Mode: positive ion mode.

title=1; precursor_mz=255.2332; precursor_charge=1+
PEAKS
67.0541 (I=18) "C5H7+"
68.0544 (I=6)
69.0689 (I=100) "C5H9+"
71.0842 (I=7) "C5H11+"
73.0640 (I=7) "C4H9O+"
77.0373 (I=17) "C6H5+"
79.0531 (I=70) "C6H7+"
80.0567 (I=8)
81.0685 (I=60) "C6H9+"
82.0702 (I=6)
83.0486 (I=24) "C5H7O+"
83.0839 (I=51) "C6H11+"
91.0525 (I=56)
92.0559 (I=6)
93.0687 (I=90) "C7H9+"
95.0841 (I=55) "C7H11+"
97.0630 (I=54)
97.1008 (I=23) "C7H13+"
103.0530 (I=7)
105.0421 (I=6)
105.0678 (I=19)
107.0844 (I=54) "C8H11+"
108.0885 (I=7)
109.1014 (I=16) "C8H13+"
111.0794 (I=23) "C7H11O+"
111.1155 (I=9) "C8H15+"
119.0583 (I=6)
119.0861 (I=10)
121.1004 (I=54) "C9H13+"
125.0954 (I=7) "C8H13O+"
133.0965 (I=6)
135.1156 (I=39) "C10H15+"
139.1127 (I=9)
149.1309 (I=15)
153.1281 (I=6)
177.1587 (I=6)
Composition C16H31O2+; not identified further. It comes off at 6.4 min.

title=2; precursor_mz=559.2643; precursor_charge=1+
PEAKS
120.0422 (I=1)
238.1047 (I=2)
250.1026 (I=29) "C17H13FN+"
251.1055 (I=5)
252.1169 (I=2)
276.0815 (I=1)
276.1175 (I=9) "C19H15FN+"
277.1219 (I=3)
280.1454 (I=3)
292.1502 (I=29)
293.1508 (I=7)
294.1648 (I=4)
302.1372 (I=2)
318.1646 (I=3)
319.1779 (I=1)
320.1443 (I=2)
336.1727 (I=2)
344.1449 (I=1)
362.1532 (I=9)
363.1559 (I=2)
379.1572 (I=1)
380.1661 (I=19) "C26H21FN2+•"
381.1698 (I=4)
398.1779 (I=5)
404.2025 (I=3)
405.2036 (I=1)
422.2126 (I=15)
423.2146 (I=4)
430.1809 (I=1)
438.2076 (I=1)
440.2238 (I=100)
441.2267 (I=31)
442.2309 (I=4)
466.2032 (I=16)
467.2049 (I=5)
559.2599 (I=3) "C33H36FN2O5+ (precursor)"
C33H36FN2O5+; most likely C33H35FN2O5 as [M+H]+. No structure assigned. Likely class: Pyrroles. It comes off at 5.9 min.

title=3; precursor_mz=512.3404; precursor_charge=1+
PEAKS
81.0689 (I=10) "C6H9+"
95.0844 (I=17) "C7H11+"
107.0845 (I=14) "C8H11+"
109.0997 (I=17) "C8H13+"
121.1002 (I=23) "C9H13+"
133.1001 (I=9) "C10H13+"
135.1158 (I=30) "C10H15+"
136.0384 (I=17) "C7H6NO2+"
147.1159 (I=11) "C11H15+"
149.1315 (I=29) "C11H17+"
154.0488 (I=22) "C7H8NO3+"
159.1158 (I=10) "C12H15+"
161.1318 (I=13) "C12H17+"
163.1109 (I=12) "C11H15O+"
163.1470 (I=20) "C12H19+"
175.1481 (I=8) "C13H19+"
177.1263 (I=32) "C12H17O+"
177.1626 (I=11) "C13H21+"
187.1471 (I=9) "C14H19+"
189.1627 (I=15) "C14H21+"
191.1420 (I=14) "C13H19O+"
203.1788 (I=10) "C15H23+"
213.1634 (I=9) "C16H21+"
217.1944 (I=10) "C16H25+"
218.0805 (I=18) "C12H12NO3+"
236.0907 (I=36) "C12H14NO4+"
250.1067 (I=13) "C13H16NO4+"
304.1536 (I=11) "C17H22NO4+"
318.1700 (I=16) "C18H24NO4+"
323.2727 (I=41) "C24H35+"
324.2760 (I=12)
330.1701 (I=12) "C19H24NO4+"
341.2838 (I=54) "C24H37O+"
342.2871 (I=14)
494.3253 (I=100) "C31H44NO4+"
495.3297 (I=35)
Composition C31H46NO5+; not identified further. It comes off at 7.0 min.

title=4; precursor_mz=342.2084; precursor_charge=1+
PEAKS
84.0774 (I=3)
86.0949 (I=5) "C5H12N+"
98.0952 (I=5) "C6H12N+"
103.0536 (I=7) "C8H7+"
107.0475 (I=4) "C7H7O+"
112.0729 (I=4)
131.0482 (I=14) "C9H7O+"
132.0511 (I=5)
135.0429 (I=100) "C8H7O2+"
135.1009 (I=3)
136.0457 (I=9)
137.0558 (I=4)
138.0904 (I=13) "C8H12NO+"
143.0501 (I=4)
145.0630 (I=6) "C10H9O+"
150.1280 (I=5)
157.0655 (I=6)
159.0448 (I=7)
160.0447 (I=3)
161.0599 (I=3)
173.0608 (I=7)
187.0789 (I=4)
199.1072 (I=6)
213.1022 (I=3)
243.9498 (I=3)
314.2109 (I=3) "C20H28NO2+"
327.1802 (I=4)
342.2053 (I=9) "C21H28NO3+ (precursor)"
[M+H]+ of C21H27NO3. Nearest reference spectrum Pipernonaline, O=C(C=CCCCCC=Cc1ccc2c(c1)OCO2)N1CCCCC1; the fit is partial, so an isomer is as likely. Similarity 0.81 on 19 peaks. It comes off at 6.7 min.

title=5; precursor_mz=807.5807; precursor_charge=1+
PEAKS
357.2786 (I=11) "C24H37O2+"
358.2826 (I=4)
412.2710 (I=1)
413.2667 (I=4)
415.2816 (I=100)
416.2850 (I=27)
417.2884 (I=4)
433.2925 (I=14)
434.2950 (I=4)
599.4129 (I=1)
608.4193 (I=6)
608.9207 (I=5)
609.4229 (I=2)
805.5292 (I=2)
807.5743 (I=2) "C48H80NaO8+ (precursor)"
Composition C48H80NaO8+; not identified further. Likely class: Steroids and steroid derivatives. It comes off at 6.0 min.

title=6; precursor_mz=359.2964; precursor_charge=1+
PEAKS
79.0541 (I=25) "C6H7+"
81.0691 (I=56) "C6H9+"
83.0834 (I=10)
91.0544 (I=10)
93.0684 (I=58) "C7H9+"
95.0850 (I=65) "C7H11+"
105.0684 (I=14) "C8H9+"
107.0842 (I=63) "C8H11+"
108.0884 (I=8)
109.0994 (I=61) "C8H13+"
119.0842 (I=25) "C9H11+"
121.1003 (I=80) "C9H13+"
122.1041 (I=10)
123.0804 (I=8)
123.1159 (I=29) "C9H15+"
133.1004 (I=17) "C10H13+"
135.0797 (I=11) "C9H11O+"
135.1163 (I=100) "C10H15+"
136.1181 (I=10)
137.1321 (I=16) "C10H17+"
145.1011 (I=13) "C11H13+"
147.1159 (I=23) "C11H15+"
149.0925 (I=10)
149.1310 (I=47) "C11H17+"
159.1164 (I=15) "C12H15+"
161.1308 (I=14) "C12H17+"
163.1129 (I=17)
163.1463 (I=34) "C12H19+"
173.1314 (I=10) "C13H17+"
175.1474 (I=14) "C13H19+"
177.1630 (I=9) "C13H21+"
189.1617 (I=18) "C14H21+"
203.1762 (I=14)
209.1530 (I=13)
249.1851 (I=14) "C16H25O2+"
359.2943 (I=12) "C24H39O2+ (precursor)"
[M+H-H2O]+ of Lithocholic acid (C24H40O3); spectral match. CC(CCC(=O)O)C1CCC2C3CCC4CC(O)CCC4(C)C3CCC12C. Compound class: Lipids and lipid-like molecules / Steroids and steroid derivatives. It comes off at 6.8 min.

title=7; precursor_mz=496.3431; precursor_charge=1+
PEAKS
85.0988 (I=1)
86.0965 (I=6) "C5H12N+"
87.0988 (I=2)
104.1058 (I=38) "C5H14NO+"
105.1068 (I=3)
124.9992 (I=10) "C2H6O4P+"
166.0607 (I=1)
184.0724 (I=100) "C5H15NO4P+"
185.0760 (I=5)
250.0991 (I=1)
258.1091 (I=3)
313.2742 (I=6)
314.2750 (I=1)
336.1400 (I=3)
378.1875 (I=4)
379.1909 (I=2)
404.1671 (I=2)
419.2578 (I=1)
478.3274 (I=4)
496.3416 (I=9) "C24H51NO7P+ (precursor)"
Fragments are those of a lysophosphatidylcholine. Mass fits LPC 16:0, C24H50NO7P, as [M+H]+. It comes off at 6.5 min.

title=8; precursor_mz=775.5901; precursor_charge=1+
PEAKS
149.1313 (I=2)
163.1483 (I=1)
195.1370 (I=2)
209.1521 (I=1)
249.1827 (I=1)
263.1991 (I=1)
323.2749 (I=1)
341.2839 (I=2)
357.2801 (I=2)
359.2943 (I=14) "C24H39O2+"
360.2976 (I=5)
397.2390 (I=1)
399.2868 (I=100)
400.2892 (I=25)
401.2916 (I=4)
415.2491 (I=2)
433.2610 (I=3)
451.2750 (I=1)
755.5294 (I=8)
756.5314 (I=4)
757.5400 (I=1)
773.5385 (I=4)
Composition C48H80NaO6+; not identified further. It comes off at 6.9 min.

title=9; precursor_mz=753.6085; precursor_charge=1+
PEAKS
95.0845 (I=2)
109.1002 (I=2)
121.0998 (I=2)
135.1160 (I=4) "C10H15+"
137.1314 (I=2)
149.1317 (I=7) "C11H17+"
151.1108 (I=2)
151.1469 (I=2)
163.1474 (I=6) "C12H19+"
169.1210 (I=3)
177.1628 (I=5) "C13H21+"
181.1214 (I=3)
189.1636 (I=2)
191.1787 (I=3)
195.1370 (I=7) "C12H19O2+"
203.1790 (I=2)
205.1580 (I=2)
205.1946 (I=2)
209.1528 (I=6) "C13H21O2+"
217.1943 (I=2)
219.1743 (I=2)
223.1686 (I=4) "C14H23O2+"
231.2097 (I=2)
235.1696 (I=3)
237.1854 (I=2)
245.2257 (I=4)
249.1840 (I=6) "C16H25O2+"
263.1999 (I=6) "C17H27O2+"
277.2158 (I=3)
323.2734 (I=9) "C24H35+"
324.2762 (I=2)
341.2833 (I=18) "C24H37O+"
342.2869 (I=4)
359.2939 (I=100) "C24H39O2+"
360.2971 (I=27)
361.3002 (I=4)
Composition C48H81O6+; not identified further. Likely class: Steroids and steroid derivatives. It comes off at 7.0 min.

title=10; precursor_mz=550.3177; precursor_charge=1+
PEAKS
107.0855 (I=1)
109.0997 (I=1)
147.1167 (I=1)
149.1323 (I=1)
154.0477 (I=1)
161.1327 (I=1)
201.1665 (I=1)
215.1783 (I=1)
229.1945 (I=1)
236.0928 (I=1)
321.2578 (I=1)
339.2686 (I=3)
340.2720 (I=1)
382.2041 (I=1)
397.2738 (I=1)
402.1091 (I=1)
492.3100 (I=6) "C31H42NO4+"
493.3134 (I=3)
494.3218 (I=1)
504.2843 (I=1)
510.1577 (I=1)
511.1570 (I=1)
514.2903 (I=1)
515.2962 (I=1)
520.2864 (I=1)
521.2825 (I=1)
522.2867 (I=1)
530.2563 (I=2)
532.3035 (I=23) "C31H43NNaO5+"
533.3076 (I=8)
534.3099 (I=2)
538.2806 (I=1)
540.2992 (I=1)
548.2851 (I=7)
550.3144 (I=100) "C31H45NNaO6+ (precursor)"
C31H45NNaO6+; most likely C31H45NO6 as [M+Na]+. No structure assigned. Likely class: Steroids and steroid derivatives. It comes off at 6.2 min.
Candidates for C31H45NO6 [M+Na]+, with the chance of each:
- CC(CCC(=O)Nc1ccc(O)c(C(=O)O)c1)C1CCC2C3CCC4CC(O)CCC4(C)C3CC(O)C12C (in silico): 15%
- CC(CCC(=O)Nc1ccc(O)c(C(=O)O)c1)C1CCC2C3C(O)CC4CC(O)CCC4(C)C3CCC12C: 5%
- not listed: 80%

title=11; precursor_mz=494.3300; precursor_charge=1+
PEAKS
107.0838 (I=17) "C8H11+"
109.1002 (I=29) "C8H13+"
121.1003 (I=36) "C9H13+"
124.0385 (I=36) "C6H6NO2+"
135.1157 (I=50) "C10H15+"
136.0385 (I=34) "C7H6NO2+"
147.1160 (I=18) "C11H15+"
149.1310 (I=47) "C11H17+"
154.0507 (I=22)
161.1324 (I=16) "C12H17+"
163.1083 (I=17)
163.1449 (I=31)
173.1317 (I=20) "C13H17+"
177.1287 (I=51) "C9H21OS+"
187.1484 (I=16)
189.1640 (I=22)
203.1785 (I=34) "C15H23+"
217.1935 (I=18) "C16H25+"
218.0803 (I=23) "C12H12NO3+"
236.0906 (I=72) "C12H14NO4+"
250.1041 (I=25) "C13H16NO4+"
262.1058 (I=18) "C14H16NO4+"
264.1242 (I=16) "C11H22NO4S+"
304.1519 (I=23) "C17H22NO4+"
316.1505 (I=17)
318.1728 (I=22) "C15H28NO4S+"
323.2743 (I=62) "C21H39S+"
324.2793 (I=20)
330.1662 (I=19)
332.1880 (I=14) "C16H30NO4S+"
341.2843 (I=74) "C21H41OS+"
342.2864 (I=19)
386.2312 (I=15) "C20H36NO4S+"
433.2635 (I=19) "C25H39NO3S+•"
451.2776 (I=30)
494.3280 (I=100) "C28H48NO4S+ (precursor)"
Formula only (level 4): ion C28H48NO4S+; adduct uncertain. It comes off at 7.0 min.

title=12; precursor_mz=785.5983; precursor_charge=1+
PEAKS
175.1472 (I=1)
195.1371 (I=2)
215.1788 (I=2)
221.1529 (I=1)
243.2095 (I=2)
247.1683 (I=1)
275.2016 (I=1)
321.2567 (I=2)
337.2527 (I=3)
339.2673 (I=8) "C24H35O+"
340.2709 (I=2)
355.2626 (I=13) "C24H35O2+"
356.2661 (I=4)
357.2784 (I=100) "C24H37O2+"
358.2820 (I=28)
359.2847 (I=3)
373.2733 (I=9) "C24H37O3+"
374.2767 (I=3)
375.2888 (I=5) "C24H39O3+"
376.2918 (I=1)
Composition C48H81O8+; not identified further. It comes off at 6.0 min.

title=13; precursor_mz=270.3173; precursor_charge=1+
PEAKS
84.9575 (I=5)
85.0277 (I=3)
100.1121 (I=2)
107.0843 (I=3)
136.9321 (I=2)
184.2039 (I=9) "C12H26N+"
186.2208 (I=51) "C12H28N+"
187.2227 (I=6)
215.1773 (I=2)
270.3149 (I=100) "C18H40N+ (precursor)"
Composition C18H40N+; not identified further. Likely class: Organonitrogen compounds. It comes off at 6.1 min.

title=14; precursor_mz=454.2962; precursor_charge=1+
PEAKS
71.0863 (I=2)
81.0689 (I=2)
83.0850 (I=2)
85.1002 (I=5) "C6H13+"
93.0681 (I=4)
95.0852 (I=10) "C7H11+"
98.9815 (I=6)
109.0632 (I=2)
109.0995 (I=3)
111.0787 (I=2)
121.0997 (I=3)
123.1155 (I=4) "C9H15+"
131.0820 (I=2)
133.1005 (I=2)
135.1144 (I=4)
142.0235 (I=2)
147.1156 (I=4) "C11H15+"
155.0087 (I=5) "C3H8O5P+"
159.1147 (I=3)
161.1307 (I=5) "C12H17+"
173.0218 (I=4)
175.1451 (I=3)
177.1638 (I=2)
189.1604 (I=3)
203.1796 (I=3)
219.1727 (I=2)
239.2378 (I=7)
263.2037 (I=3)
282.2799 (I=27)
283.2789 (I=3)
311.1906 (I=4)
312.1937 (I=2)
313.2738 (I=100) "C19H37O3+"
314.2773 (I=25)
315.2737 (I=3)
317.2095 (I=4) "C20H29O3+"
Lipid: LPE 16:0 (C21H44NO7P, [M+H]+). It comes off at 6.4 min.

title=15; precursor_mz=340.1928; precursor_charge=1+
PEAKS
69.0677 (I=8)
84.0801 (I=26) "C5H10N+"
103.0532 (I=47) "C8H7+"
104.0557 (I=12)
112.0744 (I=50) "C6H10NO+"
113.0730 (I=6)
122.0962 (I=6) "C8H12N+"
131.0482 (I=100) "C9H7O+"
132.0523 (I=19)
136.0754 (I=6) "C8H10NO+"
138.0895 (I=21) "C8H12NO+"
161.0626 (I=21)
162.0589 (I=7)
164.1047 (I=24)
178.1218 (I=12) "C11H16NO+"
179.1311 (I=16)
210.9181 (I=6)
Composition C21H26NO3+; not identified further. Likely class: Benzodioxoles. It comes off at 6.5 min.

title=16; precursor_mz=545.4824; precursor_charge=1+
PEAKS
81.0682 (I=15)
83.0839 (I=7)
93.0680 (I=10)
97.0996 (I=22) "C7H13+"
99.0788 (I=7) "C6H11O+"
107.0865 (I=7)
109.1013 (I=10) "C8H13+"
111.0797 (I=15) "C7H11O+"
111.1157 (I=14) "C8H15+"
121.1008 (I=24) "C9H13+"
123.1161 (I=25) "C9H15+"
125.0944 (I=11) "C8H13O+"
129.0895 (I=8) "C7H13O2+"
135.1156 (I=14) "C10H15+"
137.1304 (I=9)
139.1120 (I=25) "C9H15O+"
143.1060 (I=16) "C8H15O2+"
149.1299 (I=10)
153.1245 (I=7)
154.1312 (I=8)
157.1209 (I=19) "C9H17O2+"
163.1465 (I=22) "C12H19+"
167.1393 (I=22)
171.1370 (I=11) "C10H19O2+"
171.1708 (I=7)
177.1610 (I=7)
185.1526 (I=11) "C11H21O2+"
195.1727 (I=7) "C13H23O+"
219.2105 (I=83) "C16H27+"
220.2127 (I=20)
237.2203 (I=93) "C16H29O+"
238.2263 (I=12)
255.2303 (I=100) "C16H31O2+"
256.2341 (I=25)
485.3434 (I=8)
543.3237 (I=10)
Composition C32H65O6+; not identified further. It comes off at 6.5 min.

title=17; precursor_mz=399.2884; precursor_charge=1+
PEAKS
81.0686 (I=23)
93.0698 (I=13)
95.0856 (I=27) "C7H11+"
105.0688 (I=11)
107.0837 (I=25)
109.0980 (I=30)
121.1003 (I=27) "C9H13+"
123.1143 (I=10)
135.1158 (I=63) "C10H15+"
149.1310 (I=45) "C11H17+"
150.1347 (I=16)
161.1318 (I=11) "C12H17+"
162.1373 (I=11)
163.1476 (I=37) "C12H19+"
181.1218 (I=16) "C11H17O2+"
189.1611 (I=16)
195.1403 (I=13)
203.1776 (I=26) "C15H23+"
205.1614 (I=9)
209.1536 (I=11) "C13H21O2+"
213.1646 (I=20)
217.1934 (I=10) "C16H25+"
223.1681 (I=10)
227.1766 (I=17)
229.1955 (I=14)
245.2266 (I=17)
249.1870 (I=25)
263.2010 (I=17)
277.2162 (I=18)
323.2730 (I=93) "C24H35+"
324.2741 (I=15)
341.2825 (I=37) "C24H37O+"
342.2845 (I=20)
359.2922 (I=100)
360.2995 (I=49)
399.2848 (I=20) "C24H40NaO3+ (precursor)"
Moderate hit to Lithocholic acid, CC(CCC(=O)O)C1CCC2C3CCC4CC(O)CCC4(C)C3CCC12C; C24H40O3 as [M+Na]+. The formula is firmer than the structure. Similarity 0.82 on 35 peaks. It comes off at 7.0 min.

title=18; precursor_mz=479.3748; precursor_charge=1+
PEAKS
69.0693 (I=12) "C5H9+"
77.0414 (I=6)
93.0688 (I=15) "C7H9+"
95.0841 (I=8) "C7H11+"
109.0994 (I=14)
137.0943 (I=12) "C9H13O+"
137.1312 (I=5) "C10H17+"
143.0839 (I=7) "C11H11+"
149.0946 (I=11) "C10H13O+"
165.0904 (I=100) "C10H13O2+"
166.0916 (I=10)
184.0722 (I=9)
189.0890 (I=10) "C12H13O2+"
189.1249 (I=5) "C13H17O+"
191.1059 (I=23) "C12H15O2+"
191.1732 (I=6)
197.1283 (I=6)
203.1057 (I=16) "C13H15O2+"
205.1220 (I=19) "C13H17O2+"
216.1120 (I=7)
219.1414 (I=6)
228.1419 (I=6)
231.1353 (I=16) "C15H19O2+"
Composition C29H51O5+; not identified further. Likely class: Prenol lipids. It comes off at 6.7 min.

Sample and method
Sample origin: Homo sapiens
Instrument: maXis
Study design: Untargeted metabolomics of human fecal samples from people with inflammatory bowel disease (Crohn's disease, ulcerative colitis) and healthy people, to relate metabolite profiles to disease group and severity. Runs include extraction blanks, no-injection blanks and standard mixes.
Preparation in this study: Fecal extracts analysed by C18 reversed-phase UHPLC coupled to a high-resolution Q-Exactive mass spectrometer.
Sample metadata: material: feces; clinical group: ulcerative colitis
Title: IBD Severity Part 2 Human Samples
Tags: Human, IBD, Fecal, Serum
